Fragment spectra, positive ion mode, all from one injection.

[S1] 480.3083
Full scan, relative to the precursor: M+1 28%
strong (>30%): 104.1067 [C5H14NO+] 184.0731 [C5H15NO4P+]
medium (5-30%): 86.0962 [C5H12N+] 462.2974 [C23H45NO6P+ (loss of H2O)] 480.3080 [C23H47NO7P+ (precursor)]
weak (<5%): 60.0807 88.1118 97.0647 99.0437 119.0852 124.9999 185.0762 258.1099 297.2422
Assignment: LPC 15:1, C23H46NO7P, [M+H]+; lysophosphatidylcholine by its class-specific fragments. Observed at 1.9 min. Collision energy 30.

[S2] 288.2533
strong (>30%): 88.0757 [C4H10NO+] 106.0861 [C4H12NO2+] 227.1993 [C14H27O2+ (loss of C2H7NO)]
medium (5-30%): 99.0433 [C5H7O2+] 123.1172 [C9H15+]
Assignment: [M+H]+ of C16H33NO3: Lauryl diethanolamide, CCCCCCCCCCCC(=O)N(CCO)CCO, or an isomer much like it. Class: Fatty Acyls. Observed at 1.9 min. Collision energy 30.
Structure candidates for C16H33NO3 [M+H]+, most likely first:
Lauryl diethanolamide, CCCCCCCCCCCC(=O)N(CCO)CCO 0.16
something else 0.84

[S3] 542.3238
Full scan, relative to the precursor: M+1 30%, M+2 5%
strong (>30%): 104.1068 [C5H14NO+] 184.0732 [C5H15NO4P+]
medium (5-30%): 86.0962 [C5H12N+] 524.3127 [C28H47NO6P+ (loss of H2O)] 542.3233 [C28H49NO7P+ (precursor)]
weak (<5%): 60.0806 124.9995 185.0764 258.1102
Assignment: [M+H]+ of LPC 20:5, C28H48NO7P (rule-based lipid annotation). Observed at 1.9 min. Collision energy 30.

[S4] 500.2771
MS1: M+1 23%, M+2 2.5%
strong (>30%): 359.2593
medium (5-30%): 62.0600 [C2H8NO+] 81.0699 [C6H9+] 91.0541 [C7H7+] 93.0697 [C7H9+] 95.0853 [C7H11+] 97.0646 [C6H9O+] 104.0954 105.0699 [C8H9+] 107.0854 [C8H11+] 119.0855 [C9H11+] 121.1010 [C9H13+] 123.0807 [C8H11O+] 129.0532 131.0854 [C10H11+] 133.1020 137.0969 145.1020 147.1171 [C11H15+] 156.8290 159.1169 [C12H15+] 193.8139 253.0858 [C16H13O3+] 328.2622 [C22H34NO+] 360.2632
Assignment: Level 3: LPE 20:5 | C25H42NO7P | [M+H]+. Observed at 1.9 min. Collision energy 30.

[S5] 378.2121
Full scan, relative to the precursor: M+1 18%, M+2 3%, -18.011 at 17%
strong (>30%): 57.0333 [C3H5O+] 97.0645 [C6H9O+] 99.0440 [C5H7O2+] 109.0648 [C7H9O+] 113.0596 [C6H9O2+] 115.0748 [C6H11O2+]
medium (5-30%): 85.0644 [C5H9O+]
Assignment: Composition C17H32NO8+; not identified further. Observed at 1.9 min. Collision energy 30.

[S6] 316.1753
strong (>30%): 102.0912 [C5H12NO+] 111.0440 [C6H7O2+] 123.0809 [C8H11O+] 216.1231 [C10H18NO4+]
Assignment: Composition C15H26NO6+; not identified further. Observed at 1.9 min. Collision energy 30.

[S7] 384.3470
strong (>30%): 85.0286 [C4H5O2+] 88.1117 [C5H14N+] 102.1273 [C6H16N+] 369.2950
Assignment: Composition C23H46NO3+; not identified further. Observed at 1.9 min. Collision energy 30.

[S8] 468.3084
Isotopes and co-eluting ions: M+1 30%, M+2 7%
strong (>30%): 104.1068 [C5H14NO+] 184.0732 [C5H15NO4P+]
medium (5-30%): 450.2982 [C22H45NO6P+ (loss of H2O)] 468.3084 [C22H47NO7P+ (precursor)]
weak (<5%): 86.0965 [C5H12N+] 107.1220 184.0522 285.2428 421.5175
Assignment: LPC 14:0, C22H46NO7P, [M+H]+; lysophosphatidylcholine by its class-specific fragments. Branching and the place of the chain on the backbone are not determined. Observed at 2.0 min. Collision energy 30.

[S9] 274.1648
strong (>30%): 98.0959 101.0602 [C5H9O2+] 111.0816 113.0594 [C6H9O2+] 193.1228 [C12H17O2+ (loss of CH7NO3)] 221.1174 [C13H17O3+ (loss of 2 H2O + NH3)] 239.1277 [C13H19O4+ (loss of H2O + NH3)] 256.2625
medium (5-30%): 199.9676
Assignment: Composition C13H24NO5+; not identified further. Observed at 2.0 min. Collision energy 30.

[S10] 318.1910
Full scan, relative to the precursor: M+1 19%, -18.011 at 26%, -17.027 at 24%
strong (>30%): 69.0700 [C5H9+] 97.0647 [C6H9O+] 99.0439 [C5H7O2+] 101.0596 [C5H9O2+] 113.0598 [C6H9O2+] 115.0751 [C6H11O2+] 123.0804 [C8H11O+] 157.0853 [C8H13O3+]
Assignment: Best ion formula, uncertain: C15H28NO6+. Observed at 2.0 min. Collision energy 30.

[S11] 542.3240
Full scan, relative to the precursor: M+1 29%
strong (>30%): 184.0731 [C5H15NO4P+]
weak (<5%): 86.0965 88.1121 104.1070 185.0766
Assignment: Lipid: LPC 20:5 (C28H48NO7P, [M+H]+). Observed at 2.0 min. Collision energy 30.

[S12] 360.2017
strong (>30%): 88.1122 [C5H14N+] 97.0645 [C6H9O+] 99.0435 [C5H7O2+] 119.8735 148.9384
Assignment: Composition C17H30NO7+; not identified further. This ion alone may not settle the call. Observed at 2.0 min. Collision energy 30.

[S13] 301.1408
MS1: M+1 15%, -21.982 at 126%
strong (>30%): 301.1408 [C16H22NaO4+ (precursor)]
weak (<5%): 69.0162 95.0849 [C7H11+] 97.0645 [C6H9O+] 99.0437 [C5H7O2+] 99.0804 [C6H11O+] 101.0595 [C5H9O2+] 109.1008 [C8H13+] 111.0430 [C6H7O2+] 113.0595 [C6H9O2+] 121.1013 [C9H13+] 123.0794 [C8H11O+] 123.1167 [C9H15+] 127.1116 [C8H15O+] 133.1008 [C10H13+] 137.0965 [C9H13O+] 163.1118 [C11H15O+] 218.1168 231.1358 [C13H20NaO2+ (loss of C3H2O2)] 245.0787 [C12H14NaO4+ (loss of C4H8)]
Assignment: Likely formula C16H22O4 ([M+Na]+, ion C16H22NaO4+). Observed at 2.0 min. Collision energy 30.
Structure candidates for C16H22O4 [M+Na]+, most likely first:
Diisobutyl phthalate, CC(C)COC(=O)c1ccccc1C(=O)OCC(C)C 0.06
Dibutyl terephthalate, CCCCOC(=O)c1ccc(C(=O)OCCCC)cc1 0.05
CCCCCCOc1ccc(C(=O)CCC(=O)O)cc1 0.05
something else 0.84

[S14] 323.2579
strong (>30%): 83.0485 [C5H7O+] 109.1009 [C8H13+] 111.0801 [C7H11O+] 123.1164 [C9H15+] 305.2462 [C20H33O2+ (loss of H2O)]
Assignment: Composition C20H35O3+; not identified further. Observed at 2.0 min. Collision energy 30.

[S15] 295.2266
strong (>30%): 58.0855 123.0802 [C8H11O+] 277.2166 [C18H29O2+ (loss of H2O)] 295.2263 [C18H31O3+ (precursor)]
Assignment: Composition C18H31O3+; not identified further. Observed at 2.0 min. Collision energy 30.
Structure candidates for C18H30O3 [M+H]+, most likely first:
OPC-8, CCC=CCC1C(=O)CCC1CCCCCCCC(=O)O 0.09
11-(5-propylfuran-2-yl)undecanoic acid, CCCc1ccc(CCCCCCCCCCC(=O)O)o1 0.06
something else 0.85

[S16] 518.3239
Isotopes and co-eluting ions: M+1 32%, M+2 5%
strong (>30%): 104.1067 [C5H14NO+] 184.0731 [C5H15NO4P+]
medium (5-30%): 86.0962 [C5H12N+] 500.3128 [C26H47NO6P+ (loss of H2O)] 518.3234 [C26H49NO7P+ (precursor)]
weak (<5%): 60.0806 124.9998 258.1102 335.2587 501.3145
Assignment: [M+H]+ of LPC 18:3, C26H48NO7P (rule-based lipid annotation). Observed at 2.0 min. Collision energy 30.

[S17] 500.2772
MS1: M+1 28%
strong (>30%): 86.0966 102.1275 [C6H16N+] 165.8331 217.9587 278.3477 317.7331 328.2622 [C22H34NO+] 359.2582 [C23H35O3+]
Assignment: lysophosphatidylethanolamine; LPE 20:5; C25H42NO7P; [M+H]+. Observed at 2.0 min. Collision energy 30.

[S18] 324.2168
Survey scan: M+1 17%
strong (>30%): 149.0236 [C8H5O3+]
medium (5-30%): 67.0297 71.9541 126.1307 151.1112 [C10H15O+] 205.0857
Assignment: Composition C18H30NO4+; not identified further. Class: Benzene and substituted derivatives. Observed at 2.0 min. Collision energy 30.

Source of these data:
Organism or sample type: Caenorhabditis elegans
MS platform: Thermo Orbitrap ID-X Tribrid
Sample metadata: medium: NGM plates with OP50, 51 mM NaCl; material: whole worms (day 1 adults); genotype: osm-8(dr170) ptr-23(dr180) double mutant; time: day 1 adult; method: positive mode lipidomics, C18; chromatography: Reversed phase; Thermo Accucore Vanquish C18+ UHPLC (100 x 2.1mm, 1.5um)
Study: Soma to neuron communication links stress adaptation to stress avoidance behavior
